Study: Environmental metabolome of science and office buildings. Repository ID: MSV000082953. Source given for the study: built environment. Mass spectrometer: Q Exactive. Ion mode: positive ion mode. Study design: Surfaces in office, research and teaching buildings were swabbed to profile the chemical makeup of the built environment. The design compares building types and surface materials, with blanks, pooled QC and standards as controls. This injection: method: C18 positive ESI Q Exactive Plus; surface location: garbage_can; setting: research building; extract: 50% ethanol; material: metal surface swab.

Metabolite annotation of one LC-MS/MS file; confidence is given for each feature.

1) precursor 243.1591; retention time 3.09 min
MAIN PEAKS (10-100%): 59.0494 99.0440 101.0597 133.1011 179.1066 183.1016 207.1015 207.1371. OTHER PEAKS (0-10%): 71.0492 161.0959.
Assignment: Ion formula C13H23O4+; adduct and structure open. Confidence 0.96.
Peak assignments: m/z 207.1371 C13H19O2+ (loss of 2 H2O); m/z 183.1016 C10H15O3+ (loss of C3H8O); m/z 179.1066 C11H15O2+ (loss of C2H8O2); m/z 161.0959 C11H13O+ (loss of C2H10O3); m/z 133.1011 C10H13+; m/z 101.0597 C5H9O2+; m/z 99.0440 C5H7O2+; m/z 71.0492 C4H7O+; m/z 59.0494 C3H7O+

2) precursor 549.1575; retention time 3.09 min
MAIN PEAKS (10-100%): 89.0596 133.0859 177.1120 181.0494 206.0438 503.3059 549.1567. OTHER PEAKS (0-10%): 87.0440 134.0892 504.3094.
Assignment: Ion C24H30NaO13+, likely [M+Na]+ of C24H30O13; structure open. Likely class: Tannins. Confidence 0.93.
Structure candidates for C24H30O13 [M+Na]+, most likely first: 0.17 COc1cc(C(=O)OCC2OC(Oc3c(OC)cc(CO)cc3OC)C(O)C(O)C2O)cc(OC)c1O (in silico); 0.05 COc1cc(C(=O)OCC2OC(Oc3cc(OC)c(OC)c(OC)c3)C(O)C(O)C2O)cc(OC)c1O; 0.78 other
Peak assignments: m/z 549.1567 precursor; m/z 181.0494 C9H9O4+; m/z 177.1120 C8H17O4+; m/z 133.0859 C6H13O3+; m/z 89.0596 C4H9O2+; m/z 87.0440 C4H7O2+

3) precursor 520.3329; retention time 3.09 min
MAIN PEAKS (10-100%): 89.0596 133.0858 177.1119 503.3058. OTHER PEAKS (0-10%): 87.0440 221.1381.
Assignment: [M+NH4]+, C22H46O12, OCCOCCOCCOCCOCCOCCOCCOCCOCCOCCOCCO, undecaethylene glycol [level 2]. Class: Organic oxygen compounds > Organooxygen compounds.
Peak assignments: m/z 503.3058 C22H47O12+ (loss of NH3); m/z 221.1381 C10H21O5+ (*CCOCCOCCOCCOCCO); m/z 177.1119 C8H17O4+ (*CCOCCOCCOCCO); m/z 133.0858 C6H13O3+ (*CCOCCOCCO); m/z 89.0596 C4H9O2+ (*CCOCCO); m/z 87.0440 C4H7O2+

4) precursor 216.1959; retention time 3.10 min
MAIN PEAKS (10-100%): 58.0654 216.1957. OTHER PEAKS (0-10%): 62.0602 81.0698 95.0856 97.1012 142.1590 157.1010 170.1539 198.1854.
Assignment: Ion formula C12H26NO2+; adduct and structure open. Likely class: Prenol lipids. Confidence 1.00.
Peak assignments: m/z 216.1957 precursor; m/z 198.1854 C12H24NO+ (loss of H2O); m/z 170.1539 C10H20NO+ (loss of C2H6O); m/z 142.1590 C9H20N+ (loss of C3H6O2); m/z 97.1012 C7H13+; m/z 95.0856 C7H11+; m/z 81.0698 C6H9+; m/z 62.0602 C2H8NO+; m/z 58.0654 C3H8N+

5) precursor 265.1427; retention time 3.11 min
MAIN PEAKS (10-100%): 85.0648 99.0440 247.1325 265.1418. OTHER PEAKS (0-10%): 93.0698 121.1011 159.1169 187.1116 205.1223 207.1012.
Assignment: Ion formula C15H21O4+; adduct and structure open. Confidence 1.00.
Peak assignments: m/z 265.1418 precursor; m/z 247.1325 C15H19O3+ (loss of H2O); m/z 207.1012 C12H15O3+ (loss of C3H6O); m/z 205.1223 C13H17O2+ (loss of C2H4O2); m/z 187.1116 C13H15O+ (loss of C2H6O3); m/z 159.1169 C12H15+; m/z 121.1011 C9H13+; m/z 99.0440 C5H7O2+; m/z 93.0698 C7H9+; m/z 85.0648 C5H9O+
